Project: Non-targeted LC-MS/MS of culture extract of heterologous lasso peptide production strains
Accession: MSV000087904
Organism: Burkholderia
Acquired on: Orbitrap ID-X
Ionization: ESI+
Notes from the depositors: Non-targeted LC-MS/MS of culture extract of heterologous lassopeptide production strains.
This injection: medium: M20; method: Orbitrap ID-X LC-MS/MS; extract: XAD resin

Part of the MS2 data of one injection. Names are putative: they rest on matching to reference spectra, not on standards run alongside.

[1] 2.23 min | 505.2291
BIG PEAKS (>50%) | 70.0650 [C4H8N+]; 245.1132 [C10H17N2O5+]
MID-SIZE PEAKS (15-50%) | 233.1286 [C13H17N2O2+]
SMALL PEAKS (<15%) | 136.0756 [C8H10NO+]; 261.1235 [C14H17N2O3+]
ID: The ion is C24H33N4O8+. Class: Polypeptides. (p = 1.00)

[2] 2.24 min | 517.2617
BIG PEAKS (>50%) | 285.1194 [C11H17N4O5+]
MID-SIZE PEAKS (15-50%) | 202.0822 [C7H12N3O4+]; 268.0928 [C11H14N3O5+]; 303.1299 [C11H19N4O6+]; 384.1876 [C16H26N5O6+]
SMALL PEAKS (<15%) | 70.0651 [C4H8N+]; 72.0807 [C4H10N+]; 74.0600 [C3H8NO+]; 116.0705 [C5H10NO2+]; 173.1284 [C8H17N2O2+]; 185.0556 [C7H9N2O4+]; 215.1391 [C10H19N2O3+]; 257.1245 [C10H17N4O4+]; 259.1035; 267.1086 [C11H15N4O4+]; 356.1923; 366.1766; 402.1978 [C16H28N5O7+]
ID: Ion C21H37N6O9+, likely [M+H]+ of C21H36N6O9; structure open. Class: Carboxylic acids and derivatives. (p = 0.99)

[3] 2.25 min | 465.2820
BIG PEAKS (>50%) | 110.0712 [C5H8N3+]
MID-SIZE PEAKS (15-50%) | 70.0650 [C4H8N+]; 86.0963 [C5H12N+]; 235.1198 [C11H15N4O2+]; 253.1304 [C11H17N4O3+]; 350.2199
SMALL PEAKS (<15%) | 72.0807 [C4H10N+]; 84.0443 [C4H6NO+]; 84.0806 [C5H10N+]; 116.0706 [C5H10NO2+]; 122.0713 [C6H8N3+]; 129.1024 [C6H13N2O+]; 156.0770 [C6H10N3O2+]; 169.1340 [C9H17N2O+]; 185.1656 [C10H21N2O+]; 233.1317 [C18H17+]; 251.1512; 332.2095
ID: Ion C22H37N6O5+, likely [M+H]+ of C22H36N6O5; structure open. Class: Polypeptides. (p = 0.98)

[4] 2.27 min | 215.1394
BIG PEAKS (>50%) | 70.0649 [C4H8N+]; 86.0962 [C5H12N+]
MID-SIZE PEAKS (15-50%) | 56.0493
SMALL PEAKS (<15%) | 58.0650; 69.0696 [C5H9+]; 72.0806 [C4H10N+]; 74.0598 [C3H8NO+]; 84.0806 [C5H10N+]; 85.0394; 127.0864; 141.1021; 141.1385; 142.1226; 169.1335 [C9H17N2O+ (CH2O2 lost)]
ID: Tentative: H-Pro-Val-OH (C10H18N2O3, [M+H]+), CC(C)C(NC(=O)C1CCCN1)C(=O)O, or a close isomer.

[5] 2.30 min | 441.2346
BIG PEAKS (>50%) | 70.0651 [C4H8N+]; 169.1335 [C9H17N2O+]; 227.1026 [C10H15N2O4+]
MID-SIZE PEAKS (15-50%) | 116.0705 [C5H10NO2+]; 197.1284 [C10H17N2O2+]; 326.1709 [C15H24N3O5+]
SMALL PEAKS (<15%) | 72.0807 [C4H10N+]; 201.1234; 209.0922 [C10H13N2O3+]; 229.1183 [C10H17N2O4+]; 245.1132 [C10H17N2O5+]; 441.2340 [C20H33N4O7+ (precursor)]
ID: Ion C20H33N4O7+, likely [M+H]+ of C20H32N4O7; structure open. Class: Polypeptides. (p = 0.98).
Chance of each structure for C20H32N4O7 [M+H]+: CC(C)C(NC(=O)C1CCCN1)C(=O)NC(CCC(=O)O)C(=O)N1CCCC1C(=O)O (in silico), p=0.22 | other, p=0.78

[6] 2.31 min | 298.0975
BIG PEAKS (>50%) | 136.0618 [C5H6N5+ protonated adenine]
MID-SIZE PEAKS (15-50%) | 126.0661 [C5H8N3O+]; 139.0737 [C6H9N3O+•]; 140.0814 [C6H10N3O+]
SMALL PEAKS (<15%) | 61.0105 [C2H5S+]; 70.0650 [C4H8N+]; 124.0505 [C5H6N3O+]; 138.0662
ID: 5'-methylthioadenosine, CSCC1OC(n2cnc3c(N)ncnc32)C(O)C1O; C11H15N5O3S, [M+H]+. No standard was run. (p = 0.93).
Chance of each structure for C11H15N5O3S [M+H]+: 5'-methylthioadenosine, CSCC1OC(n2cnc3c(N)ncnc32)C(O)C1O, p=0.93 | other, p=0.07

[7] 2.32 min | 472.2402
BIG PEAKS (>50%) | 70.0651 [C4H8N+]; 102.0549 [C4H8NO2+]; 183.1130 [C9H15N2O2+]; 208.1083 [C10H14N3O2+]; 229.1186 [C10H17N2O4+]
MID-SIZE PEAKS (15-50%) | 72.0807 [C4H10N+]; 84.0444 [C4H6NO+]; 180.1134 [C9H14N3O+]; 181.0974 [C9H13N2O2+]; 209.0924 [C10H13N2O3+]; 338.1349 [C15H20N3O6+]; 355.1615 [C15H23N4O6+]; 454.2297 [C20H32N5O7+ (H2O lost)]
SMALL PEAKS (<15%) | 83.0604 [C4H7N2+]; 118.0863 [C5H12NO2+]; 199.1079 [C9H15N2O3+]; 227.1031 [C10H15N2O4+]; 247.1292 [C10H19N2O5+]
ID: Ion C20H34N5O8+, likely [M+H]+ of C20H33N5O8; structure open. (p = 0.99).
Chance of each structure for C20H33N5O8 [M+H]+: CC(C)C(NC(=O)C(CCC(=O)O)NC(=O)C1CCCN1C(=O)C(N)CCC(N)=O)C(=O)O (in silico), p=0.12 | other, p=0.88

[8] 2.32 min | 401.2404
BIG PEAKS (>50%) | 70.0651 [C4H8N+]; 141.1022 [C7H13N2O+]
MID-SIZE PEAKS (15-50%) | 86.0963 [C5H12N+]; 169.0974 [C8H13N2O2+]; 183.1495 [C10H19N2O+]
SMALL PEAKS (<15%) | 211.1444 [C11H19N2O2+]; 215.1395 [C10H19N2O3+]; 233.1501 [C10H21N2O4+]; 282.1819 [C14H24N3O3+]; 312.1926; 330.2030 [C15H28N3O5+ (C3H5NO lost)]; 401.2404 [C18H33N4O6+ (precursor)]
ID: Ion C18H33N4O6+, likely [M+H]+ of C18H32N4O6; structure open. Class: Polypeptides. (p = 1.00).
Chance of each structure for C18H32N4O6 [M+H]+: CC(C)CC(NC(=O)C1CCCN1C(=O)C(C)N)C(=O)NC(C(=O)O)C(C)O (in silico), p=0.12 | other, p=0.88

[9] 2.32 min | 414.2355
BIG PEAKS (>50%) | 86.0965 [C5H12N+]; 157.1337 [C8H17N2O+]
MID-SIZE PEAKS (15-50%) | 70.0652 [C4H8N+]; 87.0553 [C3H7N2O+]; 116.0707 [C5H10NO2+]; 171.0767 [C7H11N2O3+]; 185.1287 [C9H17N2O2+]; 195.0767 [C9H11N2O3+]; 196.0607; 212.1034 [C9H14N3O3+]; 213.0873 [C9H13N2O4+]; 230.1141 [C9H16N3O4+]
SMALL PEAKS (<15%) | 133.0609; 155.1180 [C8H15N2O+]; 183.1131 [C9H15N2O2+]; 228.1347 [C10H18N3O3+]; 256.1295; 299.1722 [C13H23N4O4+]
ID: Ion C18H32N5O6+, likely [M+H]+ of C18H31N5O6; structure open. Class: Polypeptides. (p = 0.98).
Chance of each structure for C18H31N5O6 [M+H]+: CC(C)CC(NC(=O)C(C)N)C(=O)NC(CC(N)=O)C(=O)N1CCCC1C(=O)O (in silico), p=0.08 | CCC(C)C(NC(=O)C(C)N)C(=O)NC(CC(N)=O)C(=O)N1CCCC1C(=O)O (in silico), p=0.05 | other, p=0.87

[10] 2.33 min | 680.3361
BIG PEAKS (>50%) | 110.0711 [C5H8N3+]; 266.1246; 436.2300
MID-SIZE PEAKS (15-50%) | 155.0927 [C6H11N4O+]; 245.1131 [C10H17N2O5+]; 248.1142 [C11H14N5O2+]; 249.0981 [C11H13N4O3+]; 288.1092 [C13H14N5O3+]; 299.1716; 305.1357; 323.1460; 408.2353; 680.3320 [C29H46N9O10+ (precursor)]
SMALL PEAKS (<15%) | 86.0963 [C5H12N+]; 186.0873 [C7H12N3O3+]; 221.1036 [C10H13N4O2+]; 287.1255 [C13H15N6O2+]; 373.1981
ID: Ion C29H46N9O10+, likely [M+H]+ of C29H45N9O10; structure open. Class: Polypeptides. (p = 0.99)

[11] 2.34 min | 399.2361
BIG PEAKS (>50%) | 70.0651 [C4H8N+]; 116.0706 [C5H10NO2+]; 158.0925 [C6H12N3O2+]; 175.1191 [C6H15N4O2+]
MID-SIZE PEAKS (15-50%) | 86.0963 [C5H12N+]; 112.0869 [C5H10N3+]; 115.0865 [C5H11N2O+]; 197.1287 [C10H17N2O2+]; 399.2355 [C17H31N6O5+ (precursor)]
SMALL PEAKS (<15%) | 72.0807 [C4H10N+]; 84.0443 [C4H6NO+]; 113.0709 [C5H9N2O+]; 129.0659 [C5H9N2O2+]; 130.0975 [C5H12N3O+]; 141.0659 [C6H9N2O2+]; 156.1133 [C7H14N3O+]; 167.0816 [C8H11N2O2+]; 271.1768 [C12H23N4O3+]
ID: Ion C17H31N6O5+, likely [M+H]+ of C17H30N6O5; structure open. Class: Polypeptides. (p = 0.98).
Chance of each structure for C17H30N6O5 [M+H]+: CC(C)CC(NC(=O)C1CCC(=O)N1)C(=O)NC(CCCN=C(N)N)C(=O)O, p=0.45 | Pyroglutamylisoleucylarginine, CCC(C)C(NC(=O)C1CCC(=O)N1)C(=O)NC(CCCN=C(N)N)C(=O)O, p=0.12 | other, p=0.43

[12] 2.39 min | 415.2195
BIG PEAKS (>50%) | 70.0651 [C4H8N+]; 245.1133 [C10H17N2O5+]
MID-SIZE PEAKS (15-50%) | 127.0866 [C6H11N2O+]
SMALL PEAKS (<15%) | 72.0808; 84.0807; 86.0964 [C5H12N+]; 116.0706; 120.0807 [C8H10N+]; 121.0841; 148.0604; 155.0814 [C7H11N2O2+]; 214.0866 [C13H12NO2+]; 215.0897; 302.1350 [C12H20N3O6+]; 340.0961
ID: Ion C18H31N4O7+, likely [M+H]+ of C18H30N4O7; structure open. (p = 0.99).
Chance of each structure for C18H30N4O7 [M+H]+: CC(C)CC(N)C(=O)NCC(=O)N1CCCC1C(=O)NC(CCC(=O)O)C(=O)O (in silico), p=0.06 | CCC(C)C(N)C(=O)NCC(=O)N1CCCC1C(=O)NC(CCC(=O)O)C(=O)O (in silico), p=0.04 | other, p=0.90

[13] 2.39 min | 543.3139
BIG PEAKS (>50%) | 331.1612 [C13H23N4O6+]
MID-SIZE PEAKS (15-50%) | 86.0964 [C5H12N+]; 129.1022 [C6H13N2O+]; 212.1031 [C9H14N3O3+]; 216.0981 [C8H14N3O4+]; 217.0821; 284.1245 [C12H18N3O5+]; 313.1507 [C13H21N4O5+]; 314.1349 [C13H20N3O6+]
SMALL PEAKS (<15%) | 84.0807 [C5H10N+]; 86.0600 [C4H8NO+]; 147.1127 [C6H15N2O2+]; 171.0765 [C7H11N2O3+]; 184.1082 [C8H14N3O2+]; 185.1648 [C10H21N2O+]; 234.1085 [C8H16N3O5+]; 343.1630; 361.1716 [C14H25N4O7+]
ID: Ion C24H43N6O8+, likely [M+H]+ of C24H42N6O8; structure open. Class: Polypeptides. (p = 0.98)

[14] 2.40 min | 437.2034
BIG PEAKS (>50%) | 120.0806 [C8H10N+]
MID-SIZE PEAKS (15-50%) | 161.0919 [C6H13N2O3+]; 215.1024 [C9H15N2O4+]; 334.1753 [C17H24N3O4+]
SMALL PEAKS (<15%) | 70.0650 [C4H8N+]; 124.0755; 131.0490 [C9H7O+]; 160.1118 [C11H14N+]; 170.0809 [C8H12NO3+]; 187.1075 [C8H15N2O3+]; 197.0918 [C9H13N2O3+]; 205.1333 [C12H17N2O+]; 227.1025 [C10H15N2O4+]; 277.1180 [C14H17N2O4+]; 290.1345 [C11H20N3O6+]; 317.1489 [C17H21N2O4+]; 362.1699 [C18H24N3O5+ (C2H5NO2 lost)]; 437.2020 [C20H29N4O7+ (precursor)]
ID: Ion C20H29N4O7+, likely [M+H]+ of C20H28N4O7; structure open. (p = 0.99)

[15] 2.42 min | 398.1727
BIG PEAKS (>50%) | 70.0650 [C4H8N+]; 221.0897 [C9H14N2NaO3+]; 334.1737 [C15H25N3NaO4+ (CH4OS lost)]
MID-SIZE PEAKS (15-50%) | 110.0712 [C5H8N3+]; 267.0775 [C10H16N2NaO3S+]; 285.0883 [C10H18N2NaO4S+]; 307.1506 [C15H24NaO5+ (CH5N3S lost)]; 398.1719 [C16H29N3NaO5S+ (precursor)]
SMALL PEAKS (<15%) | 84.0443 [C4H6NO+]; 84.0807 [C5H10N+]; 86.0963 [C5H12N+]; 124.0368 [C4H7NNaO2+]; 129.1023 [C6H13N2O+]; 154.0838 [C6H13NNaO2+]; 156.0768 [C6H10N3O2+]; 188.0351; 194.0662; 203.0791 [C9H12N2NaO2+]
ID: Ion C16H29N3NaO5S+, likely [M+Na]+ of C16H29N3O5S; structure open. (p = 0.92).
Chance of each structure for C16H29N3O5S [M+Na]+: CC(C)CC(NC(=O)C1CCCN1C(=O)C(N)CCS(C)=O)C(=O)O (in silico), p=0.09 | CCC(C)C(NC(=O)C1CCCN1C(=O)C(N)CCS(C)=O)C(=O)O (in silico), p=0.07 | other, p=0.84

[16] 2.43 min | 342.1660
BIG PEAKS (>50%) | 70.0648 [C4H8N+]
MID-SIZE PEAKS (15-50%) | 245.1132 [C10H17N2O5+ (C5H7NO lost)]
SMALL PEAKS (<15%) | 72.0804 [C4H10N+]; 84.0805 [C5H10N+]; 86.0960 [C5H12N+]; 98.0596 [C5H8NO+]; 110.0709 [C5H8N3+]; 120.0804 [C8H10N+]; 126.0546; 129.1019 [C6H13N2O+]; 156.0764
ID: Ion C15H24N3O6+, likely [M+H]+ of C15H23N3O6; structure open. (p = 0.94)

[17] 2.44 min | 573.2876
BIG PEAKS (>50%) | 199.1077 [C9H15N2O3+]; 227.1026 [C10H15N2O4+]
MID-SIZE PEAKS (15-50%) | 86.0961 [C5H12N+]; 245.1133 [C10H17N2O5+]; 340.1865 [C16H26N3O5+]; 573.2836 [C24H41N6O10+ (precursor)]
SMALL PEAKS (<15%) | 84.0805 [C5H10N+]; 86.0598 [C4H8NO+]; 129.1019 [C6H13N2O+]; 171.0764 [C7H11N2O3+]; 197.1281 [C10H17N2O2+]; 216.0975 [C8H14N3O4+]; 217.0819 [C8H13N2O5+]; 228.1344 [C10H18N3O3+]; 234.1080 [C8H16N3O5+]; 329.1816; 347.1921 [C14H27N4O6+]; 454.2285 [C20H32N5O7+]
ID: Ion C24H41N6O10+, likely [M+H]+ of C24H40N6O10; structure open. Class: Polypeptides. (p = 0.98)

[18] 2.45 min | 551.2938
BIG PEAKS (>50%) | 110.0711 [C5H8N3+]; 266.1248 [C11H16N5O3+]; 436.2304 [C19H30N7O5+]
MID-SIZE PEAKS (15-50%) | 155.0926 [C6H11N4O+]; 249.0983 [C11H13N4O3+]; 299.1717; 305.1358 [C13H17N6O3+]; 323.1462 [C13H19N6O4+]; 408.2356 [C18H30N7O4+]; 551.2932 [C24H39N8O7+ (precursor)]
SMALL PEAKS (<15%) | 86.0963 [C5H12N+]; 116.0705 [C5H10NO2+]; 186.0874 [C7H12N3O3+]; 221.1034 [C10H13N4O2+]; 248.1143 [C11H14N5O2+]; 282.1452; 288.1095 [C13H14N5O3+]; 373.1983
ID: Ion C24H39N8O7+, likely [M+H]+ of C24H38N8O7; structure open. Class: Polypeptides. (p = 1.00).
Chance of each structure for C24H38N8O7 [M+H]+: CCC(C)C(NC(=O)CNC(=O)C(CCC(N)=O)NC(=O)C(N)Cc1cnc[nH]1)C(=O)N1CCCC1C(=O)O (in silico), p=0.07 | CC(C)CC(NC(=O)CNC(=O)C(CCC(N)=O)NC(=O)C(N)Cc1cnc[nH]1)C(=O)N1CCCC1C(=O)O (in silico), p=0.05 | other, p=0.88

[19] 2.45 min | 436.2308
BIG PEAKS (>50%) | 110.0712 [C5H8N3+]
MID-SIZE PEAKS (15-50%) | 155.0927 [C6H11N4O+]; 249.0984 [C11H13N4O3+]; 266.1249 [C11H16N5O3+]; 288.1095 [C13H14N5O3+]; 305.1360 [C13H17N6O3+]; 323.1462 [C13H19N6O4+]
SMALL PEAKS (<15%) | 86.0963 [C5H12N+]; 168.0767; 186.0874 [C7H12N3O3+]; 221.1034 [C10H13N4O2+]; 248.1144 [C11H14N5O2+]; 253.1660 [C12H21N4O2+]; 260.1143; 287.1255 [C13H15N6O2+]; 299.1718; 408.2356 [C18H30N7O4+ (CO lost)]; 436.2303 [C19H30N7O5+ (precursor)]
ID: Ion C19H30N7O5+, likely [M+H]+ of C19H29N7O5; structure open. (p = 0.97)

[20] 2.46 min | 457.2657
BIG PEAKS (>50%) | 70.0651 [C4H8N+]; 245.1131 [C10H17N2O5+]
SMALL PEAKS (<15%) | 86.0964 [C5H12N+]; 185.1649 [C10H21N2O+]
ID: The ion is C21H37N4O7+. Class: Polypeptides. (p = 1.00)

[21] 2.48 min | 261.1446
BIG PEAKS (>50%) | 86.0968 [C5H12N+]
MID-SIZE PEAKS (15-50%) | 70.0654 [C4H8N+]; 84.0448 [C4H6NO+]; 132.1028 [C6H14NO2+]
SMALL PEAKS (<15%) | 69.0702 [C5H9+]; 84.0812; 86.0605; 98.0606 [C5H8NO+]; 107.0497 [C7H7O+]; 120.0815 [C8H10N+]; 130.0507 [C5H8NO3+]; 136.0766 [C8H10NO+]; 170.1189; 198.1142
ID: Ion C11H21N2O5+, likely [M+H]+ of C11H20N2O5; structure open. Class: Carboxylic acids and derivatives. (p = 0.98).
Chance of each structure for C11H20N2O5 [M+H]+: Glu-Leu, CC(C)CC(NC(=O)C(N)CCC(=O)O)C(=O)O, p=0.24 | glutamylisoleucine, CCC(C)C(NC(=O)C(N)CCC(=O)O)C(=O)O, p=0.06 | other, p=0.70

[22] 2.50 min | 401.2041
BIG PEAKS (>50%) | 70.0651 [C4H8N+]; 72.0807 [C4H10N+]; 183.1494 [C10H19N2O+]
MID-SIZE PEAKS (15-50%) | 86.0964 [C5H12N+]; 116.0706 [C5H10NO2+]; 159.0765 [C6H11N2O3+]; 187.0714 [C7H11N2O4+]
SMALL PEAKS (<15%) | 74.0600 [C3H8NO+]; 128.0706; 173.0922; 187.1443 [C9H19N2O2+]; 191.1028 [C7H15N2O4+]; 211.1443 [C11H19N2O2+]; 215.1393 [C10H19N2O3+]; 241.1187 [C11H17N2O4+]; 286.1402; 286.1768; 312.1922
ID: Ion C17H29N4O7+, likely [M+H]+ of C17H28N4O7; structure open. (p = 0.94)

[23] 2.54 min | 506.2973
BIG PEAKS (>50%) | 70.0650 [C4H8N+]; 213.1235 [C10H17N2O3+]; 310.1765 [C15H24N3O4+]
MID-SIZE PEAKS (15-50%) | 72.0806 [C4H10N+]; 98.0599 [C5H8NO+]; 126.0548 [C6H8NO2+]; 169.1335 [C9H17N2O+]; 197.1284 [C10H17N2O2+]; 407.2296 [C20H31N4O5+ (C5H9NO lost)]
SMALL PEAKS (<15%) | 86.0963 [C5H12N+]; 116.0705 [C5H10NO2+]; 129.1021 [C6H13N2O+]; 141.1020 [C7H13N2O+]; 167.1178 [C9H15N2O+]; 195.1127 [C10H15N2O2+]; 212.1392 [C10H18N3O2+]; 294.1816 [C15H24N3O3+]; 506.2940 [C25H40N5O6+ (precursor)]
ID: Ion C25H40N5O6+, likely [M+H]+ of C25H39N5O6; structure open. (p = 0.99).
Chance of each structure for C25H39N5O6 [M+H]+: CC(C)C(N)C(=O)N1CCCC1C(=O)N1CCCC1C(=O)N1CCCC1C(=O)N1CCCC1C(=O)O (in silico), p=0.20 | CC(C)C(NC(=O)C1CCCN1)C(=O)N1CCCC1C(=O)N1CCCC1C(=O)N1CCCC1C(=O)O (in silico), p=0.03 | other, p=0.77

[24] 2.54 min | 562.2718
BIG PEAKS (>50%) | 86.0963 [C5H12N+]; 173.1283 [C8H17N2O2+]; 187.1440 [C9H19N2O2+]; 197.1283 [C10H17N2O2+]; 215.1026 [C9H15N2O4+]; 215.1390 [C10H19N2O3+]; 249.0715 [C8H13N2O7+]; 296.1969 [C15H26N3O3+]
MID-SIZE PEAKS (15-50%) | 142.1225 [C8H16NO+]; 169.0971 [C8H13N2O2+]; 187.1075 [C8H15N2O3+]; 201.1231 [C9H17N2O3+]; 316.1500 [C13H22N3O6+]; 348.1395 [C13H22N3O8+]; 429.2337; 562.2750 [C23H40N5O11+ (precursor)]
SMALL PEAKS (<15%) | 134.0447 [C4H8NO4+]; 203.1025 [C8H15N2O4+]
ID: Ion C23H40N5O11+, likely [M+H]+ of C23H39N5O11; structure open. Class: Carboxylic acids and derivatives. (p = 0.97)

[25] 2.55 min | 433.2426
BIG PEAKS (>50%) | 86.0961 [C5H12N+]; 138.0522 [C5H9NNaO2+]; 336.1891 [C15H27N3NaO4+ (C5H7NO lost)]; 433.2417 [C20H34N4NaO5+ (precursor)]
MID-SIZE PEAKS (15-50%) | 70.0649 [C4H8N+]; 72.0805 [C4H10N+]; 201.1230 [C9H17N2O3+]; 219.1337 [C9H19N2O4+]; 235.1052 [C10H16N2NaO3+]; 239.1365 [C10H20N2NaO3+]
SMALL PEAKS (<15%) | 84.0805 [C5H10N+]; 110.0710; 169.0968 [C8H13N2O2+]; 173.1282 [C8H17N2O2+]; 187.1074 [C8H15N2O3+]; 187.1440 [C9H19N2O2+]; 215.1025 [C9H15N2O4+]; 215.1389 [C10H19N2O3+]
ID: Ion C20H34N4NaO5+, likely [M+Na]+ of C20H34N4O5; structure open. (p = 0.91).
Chance of each structure for C20H34N4O5 [M+Na]+: CC(C)C(N)C(=O)NC(C(=O)N1CCCC1C(=O)N1CCCC1C(=O)O)C(C)C, p=0.34 | other, p=0.66

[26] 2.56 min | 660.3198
BIG PEAKS (>50%) | 133.0605 [C4H9N2O3+]; 244.0926 [C9H14N3O5+]; 391.1458 [C14H23N4O9+]
MID-SIZE PEAKS (15-50%) | 84.0443 [C4H6NO+]; 86.0962 [C5H12N+]; 129.0656 [C5H9N2O2+]; 129.1020 [C6H13N2O+]; 171.1127 [C8H15N2O2+]; 198.0871 [C8H12N3O3+]; 216.0977 [C8H14N3O4+]; 241.0818 [C10H13N2O5+]; 258.1083 [C10H16N3O5+]; 259.0924 [C10H15N2O6+]; 276.1189 [C10H18N3O6+]; 374.1194 [C14H20N3O9+]; 490.2132 [C19H32N5O10+]; 513.2649; 660.3173 [C27H46N7O12+ (precursor)]
ID: Ion C27H46N7O12+, likely [M+H]+ of C27H45N7O12; structure open. Class: Polypeptides. (p = 0.99)

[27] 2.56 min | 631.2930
BIG PEAKS (>50%) | 227.1027 [C10H15N2O4+]; 344.1813 [C15H26N3O6+]
MID-SIZE PEAKS (15-50%) | 199.1078 [C9H15N2O3+]; 229.1186
SMALL PEAKS (<15%) | 84.0442 [C4H6NO+]; 84.0806 [C5H10N+]; 86.0599 [C4H8NO+]; 86.0963 [C5H12N+]; 127.0863 [C6H11N2O+]; 129.1022 [C6H13N2O+]; 155.0811 [C7H11N2O2+]; 157.0970 [C7H13N2O2+]; 185.0919 [C8H13N2O3+]; 245.1133; 296.1247 [C13H18N3O5+]; 314.1347 [C13H20N3O6+]; 326.1713 [C15H24N3O5+]; 431.2134
ID: Ion C26H43N6O12+, likely [M+H]+ of C26H42N6O12; structure open. (p = 0.93)

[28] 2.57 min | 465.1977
BIG PEAKS (>50%) | 136.0757 [C8H10NO+]
MID-SIZE PEAKS (15-50%) | 116.0706 [C5H10NO2+]
SMALL PEAKS (<15%) | 70.0652 [C4H8N+]; 110.0713 [C5H8N3+]; 159.0765 [C6H11N2O3+]; 187.0714; 223.1557 [C11H19N4O+]; 251.1504 [C12H19N4O2+]; 279.1343 [C14H19N2O4+]; 305.1136 [C15H17N2O5+]; 332.2082; 350.2187
ID: Ion C21H29N4O8+, likely [M+H]+ of C21H28N4O8; structure open. (p = 0.96)

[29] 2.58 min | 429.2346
BIG PEAKS (>50%) | 70.0651 [C4H8N+]; 245.1131 [C10H17N2O5+]
SMALL PEAKS (<15%) | 86.0964 [C5H12N+]; 157.1335 [C8H17N2O+]
ID: Ion C19H33N4O7+, likely [M+H]+ of C19H32N4O7; structure open. Class: Polypeptides. (p = 0.99)
